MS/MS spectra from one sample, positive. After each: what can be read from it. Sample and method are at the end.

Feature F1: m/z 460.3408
# TALL
69.0704 [C5H9+], 99.0441 [C5H7O2+], 316.2334, 407.2924 [C28H39O2+ (loss of 2 H2O + NH3)]
# MEDIUM
83.0858 [C6H11+], 95.0857 [C7H11+], 107.0856 [C8H11+], 109.1009 [C8H13+], 147.1161 [C11H15+], 149.1323 [C11H17+], 191.1064 [C12H15O2+], 283.1682, 315.2305 [C21H31O2+], 379.2983 [C27H39O+ (loss of CH7NO3)], 408.2974
# SHORT
55.0549 [C4H7+], 57.0705 [C4H9+], 71.0497 [C4H7O+], 81.0701 [C6H9+], 109.0645 [C7H9O+], 121.1011 [C9H13+], 135.1164 [C10H15+], 159.0805 [C11H11O+], 189.0907 [C12H13O2+], 219.2100 [C16H27+], 255.1742 [C18H23O+], 268.3198, 291.2098, 299.1582, 301.1786 [C19H25O3+], 318.2207, 323.0311, 337.2132, 347.1743, 371.2186, 438.2391
Likely formula C28H42O4 ([M+NH4]+, ion C28H46NO4+). tR 694 s.

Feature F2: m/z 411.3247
# TALL
69.0704 [C5H9+], 83.0858 [C6H11+], 157.1008 [C12H13+], 161.1324 [C12H17+]
# MEDIUM
57.0705 [C4H9+], 81.0704 [C6H9+], 95.0858 [C7H11+], 105.0698 [C8H9+], 107.0857 [C8H11+], 109.1013 [C8H13+], 121.1012 [C9H13+], 133.1010 [C10H13+], 135.1171 [C10H15+], 145.1014 [C11H13+], 155.0854 [C12H11+], 159.1171 [C12H15+], 171.1172 [C13H15+], 179.1416, 185.1325 [C14H17+], 197.1324 [C15H17+], 211.1473 [C16H19+], 213.1635 [C16H21+], 215.1797 [C16H23+], 249.1630, 251.1799 [C19H23+], 267.1743 [C19H23O+], 268.1810 [C19H24O+•], 269.1894 [C19H25O+], 375.3039 [C28H39+ (loss of 2 H2O)], 393.3172, 411.3251 [C28H43O2+ precursor]
# SHORT
119.0853 [C9H11+], 199.1468, 223.1475 [C17H19+], 224.1517, 231.1736 [C16H23O+]
Ion formula C28H43O2+; adduct and structure open. Class: Steroids and steroid derivatives. tR 659 s.

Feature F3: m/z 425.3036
# TALL
69.0704 [C5H9+], 203.1062 [C13H15O2+], 261.1477 [C16H21O3+], 300.1704 [C19H24O3+•], 425.3043 [C28H41O3+ precursor]
# MEDIUM
81.0703 [C6H9+], 83.0859 [C6H11+], 93.0702 [C7H9+], 95.0857 [C7H11+], 107.0856 [C8H11+], 109.1012 [C8H13+], 119.0855 [C9H11+], 121.1011 [C9H13+], 135.1163 [C10H15+], 137.0593 [C8H9O2+], 145.1013 [C11H13+], 147.1164 [C11H15+], 149.1326 [C11H17+], 161.1321 [C12H17+], 163.1475 [C12H19+], 173.0955 [C12H13O+], 189.0902 [C12H13O2+], 191.1062 [C12H15O2+], 203.1786 [C15H23+], 213.1272 [C15H17O+], 215.1431 [C15H19O+], 227.1413, 231.1375 [C15H19O2+], 243.1374 [C16H19O2+], 255.1730 [C18H23O+], 283.1678 [C19H23O2+], 301.1771, 379.2982 [C27H39O+ (loss of CH2O2)], 407.2934 [C28H39O2+ (loss of H2O)]
# SHORT
123.1168 [C9H15+], 245.1537 [C16H21O2+]
Ion formula C28H41O3+; adduct and structure open. tR 669 s.

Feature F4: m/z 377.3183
# TALL
69.0704 [C5H9+]
# MEDIUM
57.0704 [C4H9+], 81.0703 [C6H9+], 83.0859 [C6H11+], 109.1013 [C8H13+], 157.1006 [C12H13+], 183.1167 [C14H15+], 251.1790 [C19H23+], 252.1857, 253.1947 [C19H25+], 293.2250 [C22H29+ (loss of C6H12)], 377.3177 [C28H41+ precursor]
# SHORT
55.0549, 67.0547 [C5H7+], 95.0858 [C7H11+], 105.0698, 107.0856, 121.1011, 123.1172, 144.9201, 155.0854, 159.1166, 171.1170, 185.1327, 195.1162, 197.1319 [C15H17+], 199.1479 [C15H19+], 208.9436, 209.1324, 211.1474 [C16H19+], 213.1647, 223.1479, 225.1630 [C17H21+], 239.1791, 327.4044
Ion formula C28H41+; adduct and structure open. Class: Steroids and steroid derivatives. tR 678 s.

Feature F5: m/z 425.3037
# TALL
69.0704 [C5H9+], 244.1450 [C16H20O2+•], 408.3011 [C28H40O2+•]
# MEDIUM
83.0859 [C6H11+], 121.1010 [C9H13+], 245.1484, 255.1740 [C18H23O+], 283.1674, 392.3058, 407.2925 [C28H39O2+ (loss of H2O)], 409.3052, 425.3017 [C28H41O3+ precursor]
# SHORT
55.0548 [C4H7+], 57.0705 [C4H9+], 81.0703 [C6H9+], 93.0702 [C7H9+], 95.0855 [C7H11+], 107.0856 [C8H11+], 109.1012 [C8H13+], 119.0857 [C9H11+], 133.1013 [C10H13+], 135.1169 [C10H15+], 147.1168 [C11H15+], 149.1324 [C11H17+], 161.0960 [C11H13O+], 161.1317 [C12H17+], 189.0904 [C12H13O2+], 197.1323 [C15H17+], 228.1502, 239.1808, 253.1587 [C18H21O+], 282.1605, 337.2152 [C23H29O2+ (loss of C5H12O)], 363.3029 [C27H39+ (loss of CH2O3)], 379.2984 [C27H39O+ (loss of CH2O2)], 397.3098 [C27H41O2+ (loss of CO)]
Ion formula C28H41O3+; adduct and structure open. tR 712 s.

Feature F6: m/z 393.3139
# TALL
268.1812 [C19H24O+•], 393.3137 [C28H41O+ precursor]
# MEDIUM
69.0704 [C5H9+], 267.1734 [C19H23O+], 269.1859
# SHORT
55.0548, 57.0704 [C4H9+], 83.0857 [C6H11+], 95.0856 [C7H11+], 109.1012 [C8H13+], 123.1166, 149.0232, 173.0959, 199.1111 [C14H15O+], 211.1475, 215.1423 [C15H19O+], 233.1532, 241.1578, 249.1635, 251.1782, 253.1594, 375.3013
Ion formula C28H41O+; adduct and structure open. tR 694 s.

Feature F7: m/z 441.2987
# TALL
69.0704 [C5H9+], 151.1108 [C10H15O+], 230.1292 [C15H18O2+•], 231.1367 [C15H19O2+]
# MEDIUM
81.0704 [C6H9+], 83.0859 [C6H11+], 107.0855 [C8H11+], 121.1015 [C9H13+], 122.1091, 135.1168 [C10H15+], 197.0960 [C14H13O+], 229.1219 [C15H17O2+], 259.1334 [C16H19O3+], 261.1484 [C16H21O3+], 283.1689 [C19H23O2+], 299.1638 [C19H23O3+]
# SHORT
55.0548 [C4H7+], 91.0546 [C7H7+], 93.0700 [C7H9+], 95.0492 [C6H7O+], 95.0856 [C7H11+], 97.0649 [C6H9O+], 109.1015 [C8H13+], 133.1010 [C10H13+], 137.0595 [C8H9O2+], 140.1188, 149.0955 [C10H13O+], 161.1321 [C12H17+], 179.1421 [C12H19O+], 189.0908 [C12H13O2+], 203.1065 [C13H15O2+], 212.1197, 215.1067 [C14H15O2+], 257.1533 [C17H21O2+], 358.7474, 423.2874 [C28H39O3+ (loss of H2O)]
Best ion formula, uncertain: C28H41O4+. tR 685 s.

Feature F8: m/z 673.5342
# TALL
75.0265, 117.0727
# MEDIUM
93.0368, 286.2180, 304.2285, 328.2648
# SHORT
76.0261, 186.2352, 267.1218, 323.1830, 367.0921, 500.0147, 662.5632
No annotation. tR 664 s.

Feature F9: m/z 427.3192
# TALL
69.0704 [C5H9+], 285.1838 [C19H25O2+], 409.3092 [C28H41O2+ (loss of H2O)]
# MEDIUM
67.0547 [C5H7+], 81.0703 [C6H9+], 83.0859 [C6H11+], 93.0702 [C7H9+], 95.0857 [C7H11+], 107.0855 [C8H11+], 109.1011 [C8H13+], 121.1012 [C9H13+], 123.1165 [C9H15+], 133.1013 [C10H13+], 135.1163 [C10H15+], 137.1323 [C10H17+], 147.1167 [C11H15+], 149.1317 [C11H17+], 163.1478 [C12H19+], 227.1422 [C16H19O+], 267.1739 [C19H23O+], 284.1762 [C19H24O2+•], 286.1859, 410.3134
# SHORT
57.0704 [C4H9+], 105.0700 [C8H9+], 159.1165 [C12H15+], 177.1634 [C13H21+], 189.0916 [C12H13O2+], 191.1068 [C12H15O2+], 191.1785 [C14H23+], 229.1588 [C16H21O+], 231.2105 [C17H27+], 245.1539 [C16H21O2+], 283.1689 [C19H23O2+], 339.2326 [C23H31O2+ (loss of C5H12O)], 391.2982 [C28H39O+ (loss of 2 H2O)]
Ion formula C28H43O3+; adduct and structure open. Class: Steroids and steroid derivatives. tR 690 s.

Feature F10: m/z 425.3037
# TALL
69.0704 [C5H9+], 244.1450 [C16H20O2+•], 407.2935 [C28H39O2+ (loss of H2O)]
# MEDIUM
81.0703 [C6H9+], 83.0859 [C6H11+], 95.0856 [C7H11+], 107.0856 [C8H11+], 121.1010 [C9H13+], 163.1479 [C12H19+], 189.0900 [C12H13O2+], 228.1503 [C16H20O+•], 245.1495, 255.1742 [C18H23O+], 256.1451 [C17H20O2+•], 282.1603 [C19H22O2+•], 283.1681 [C19H23O2+], 379.2988 [C27H39O+ (loss of CH2O2)], 392.3062, 408.2994, 425.3040 [C28H41O3+ precursor]
# SHORT
93.0703 [C7H9+], 109.1010 [C8H13+], 133.1011 [C10H13+], 135.1170 [C10H15+], 185.0963 [C13H13O+], 227.1427 [C16H19O+], 229.1223 [C15H17O2+], 229.1577 [C16H21O+], 231.1385 [C15H19O2+], 243.1379 [C16H19O2+], 265.1590 [C19H21O+], 266.1642, 284.1718, 325.2164 [C22H29O2+], 365.2460 [C25H33O2+ (loss of C3H8O)], 375.2682 [C27H35O+ (loss of CH6O2)]
Ion formula C28H41O3+; adduct and structure open. tR 701 s.

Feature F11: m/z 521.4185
# TALL
81.0702 [C6H9+], 93.0700 [C7H9+], 95.0857 [C7H11+], 107.0856 [C8H11+], 109.1013 [C8H13+], 121.1010 [C9H13+], 135.1168 [C10H15+], 147.1166 [C11H15+], 203.1785 [C15H23+]
# MEDIUM
69.0703 [C5H9+], 119.0856 [C9H11+], 123.1168 [C9H15+], 133.1015 [C10H13+], 149.1322 [C11H17+], 161.1324 [C12H17+]
# SHORT
61.0619, 73.9744, 79.0545 [C6H7+], 103.0405, 105.0697 [C8H9+], 111.0800 [C7H11O+], 117.8693, 137.1322 [C10H17+], 175.1477 [C13H19+], 177.1632 [C13H21+], 189.1647, 431.9308
Likely formula C32H56O5 ([M+H]+, ion C32H57O5+). tR 681 s.

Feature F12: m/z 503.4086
# TALL
69.0703 [C5H9+], 81.0703 [C6H9+], 93.0701 [C7H9+], 95.0856 [C7H11+], 107.0856 [C8H11+], 109.1011 [C8H13+], 121.1011 [C9H13+], 133.1010 [C10H13+], 135.1167 [C10H15+], 147.1164 [C11H15+], 149.1321 [C11H17+], 203.1789 [C15H23+]
# MEDIUM
67.0549 [C5H7+], 105.0701 [C8H9+], 119.0856 [C9H11+], 123.1168 [C9H15+], 137.1327 [C10H17+], 159.1170 [C12H15+], 161.1326 [C12H17+], 187.1476 [C14H19+], 201.1645 [C15H21+]
# SHORT
79.0547 [C6H7+], 83.0856 [C6H11+], 97.0652 [C6H9O+], 145.1006 [C11H13+], 157.0830, 157.1006 [C12H13+], 163.1476 [C12H19+], 173.1318 [C13H17+], 175.1483 [C13H19+], 177.1641 [C13H21+], 189.1636 [C14H21+], 191.1798 [C14H23+], 199.1503, 215.1789 [C16H23+], 490.3339
Ion formula C32H55O4+; adduct and structure open. Class: Prenol lipids. tR 669 s.

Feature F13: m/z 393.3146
# TALL
69.0704 [C5H9+], 268.1817 [C19H24O+•], 393.3140 [C28H41O+ precursor]
# MEDIUM
57.0705 [C4H9+], 81.0704 [C6H9+], 83.0860 [C6H11+], 95.0858 [C7H11+], 109.1013 [C8H13+], 173.0964 [C12H13O+], 227.1424 [C16H19O+], 241.1582 [C17H21O+], 249.1631 [C19H21+], 251.1783 [C19H23+], 267.1734 [C19H23O+], 269.1878, 375.3045 [C28H39+ (loss of H2O)]
# SHORT
67.0551 [C5H7+], 70.0740, 123.1170 [C9H15+], 149.0235, 157.1014 [C12H13+], 197.1329 [C15H17+], 199.1121 [C14H15O+], 209.1321 [C16H17+], 213.1644 [C16H21+], 215.1425 [C15H19O+], 223.1490 [C17H19+], 233.1548, 246.8556, 250.1694, 291.2117 [C22H27+], 303.7692, 305.2269 [C23H29+ (loss of C5H12O)], 331.0698, 339.1993, 376.3073
Ion formula C28H41O+; adduct and structure open. Class: Steroids and steroid derivatives. tR 711 s.

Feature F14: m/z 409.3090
# TALL
229.1579 [C16H21O+], 409.3091 [C28H41O2+ precursor]
# MEDIUM
69.0704 [C5H9+], 83.0859 [C6H11+], 161.1320 [C12H17+], 201.1266 [C14H17O+], 231.1737 [C16H23O+], 266.1656 [C19H22O+•], 391.2980 [C28H39O+ (loss of H2O)]
# SHORT
81.0702 [C6H9+], 95.0857 [C7H11+], 97.0651 [C6H9O+], 105.0698 [C8H9+], 107.0856 [C8H11+], 109.0648 [C7H9O+], 109.1010 [C8H13+], 121.1011 [C9H13+], 123.0801 [C8H11O+], 143.0847 [C11H11+], 163.1473 [C12H19+], 169.1009 [C13H13+], 171.1164 [C13H15+], 173.0952 [C12H13O+], 173.1319 [C13H17+], 179.1425 [C12H19O+], 189.1266 [C13H17O+], 211.1472 [C16H19+], 213.1627 [C16H21+], 215.1434 [C15H19O+], 227.1422 [C16H19O+], 230.1615, 267.1730 [C19H23O+], 283.1681 [C19H23O2+], 284.1755 [C19H24O2+•], 285.1825, 339.2303 [C23H31O2+ (loss of C5H10)]
Best ion formula, uncertain: C28H41O2+. tR 700 s.

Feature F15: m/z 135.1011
# TALL
73.0653 [C4H9O+ (loss of C2H6O2)]
# MEDIUM
89.0600 [C4H9O2+ (loss of C2H6O)]
# SHORT
69.0339, 74.0685, 117.0909
Ion formula C6H15O3+; adduct and structure open. Class: Organooxygen compounds. tR 722 s.

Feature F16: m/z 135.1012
# TALL
73.0653 [C4H9O+ (loss of C2H6O2)]
# MEDIUM
69.0340 [C4H5O+ (loss of C2H10O2)], 89.0601 [C4H9O2+ (loss of C2H6O)]
# SHORT
57.0342 [C3H5O+ (loss of C3H10O2)], 59.0497, 117.0915
Ion formula C6H15O3+; adduct and structure open. Class: Organooxygen compounds. tR 712 s.

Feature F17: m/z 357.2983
# TALL
69.0704 [C5H9+], 81.0703 [C6H9+], 83.0859 [C6H11+], 95.0856 [C7H11+], 97.1012 [C7H13+], 109.1013 [C8H13+], 121.1010 [C9H13+], 135.1163 [C10H15+], 247.2409 [C18H31+], 265.2506, 339.2866
# MEDIUM
55.0549 [C4H7+], 57.0705 [C4H9+], 67.0548 [C5H7+], 93.0702 [C7H9+], 97.0650 [C6H9O+], 107.0858 [C8H11+], 123.1171 [C9H15+], 149.1323 [C11H17+]
# SHORT
71.0860 [C5H11+], 79.0544 [C6H7+], 111.0804 [C7H11O+], 111.1168 [C8H15+], 125.0957 [C8H13O+], 139.1119 [C9H15O+], 151.1479 [C11H19+], 153.1280 [C10H17O+], 161.0958 [C11H13O+], 163.1469, 165.1637 [C12H21+], 177.1651, 248.2471, 265.2266
Lipid MG 18:1 (C21H40O4, [M+H]+); chains and positions are not fixed. tR 681 s.

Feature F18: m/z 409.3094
# TALL
69.0704 [C5H9+], 83.0859 [C6H11+], 285.1838 [C19H25O2+], 409.3091 [C28H41O2+ precursor]
# MEDIUM
55.0548 [C4H7+], 81.0703 [C6H9+], 93.0700 [C7H9+], 95.0859 [C7H11+], 107.0856 [C8H11+], 114.0914, 163.1478 [C12H19+], 191.1061 [C12H15O2+], 227.1432 [C16H19O+], 233.1534 [C15H21O2+], 267.1729 [C19H23O+], 268.1804, 284.1758 [C19H24O2+•], 286.1876, 391.2979 [C28H39O+ (loss of H2O)]
# SHORT
57.0704 [C4H9+], 70.0736, 72.0813, 109.1015 [C8H13+], 121.1010 [C9H13+], 123.1168 [C9H15+], 135.1171 [C10H15+], 157.1012 [C12H13+], 173.0959 [C12H13O+], 201.1267 [C14H17O+], 211.1472 [C16H19+], 225.1268 [C16H17O+], 249.1644 [C19H21+], 264.1462, 265.1564, 269.1871, 283.1673
Ion formula C28H41O2+; adduct and structure open. tR 690 s.

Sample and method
Organisms in the study include: Bacteria, Fungi
Mass spectrometer: Q Exactive Plus
Study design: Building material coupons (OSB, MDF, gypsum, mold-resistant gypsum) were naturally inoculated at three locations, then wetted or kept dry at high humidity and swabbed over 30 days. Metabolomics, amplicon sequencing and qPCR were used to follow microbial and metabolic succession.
Material: building material coupon swab
Setting: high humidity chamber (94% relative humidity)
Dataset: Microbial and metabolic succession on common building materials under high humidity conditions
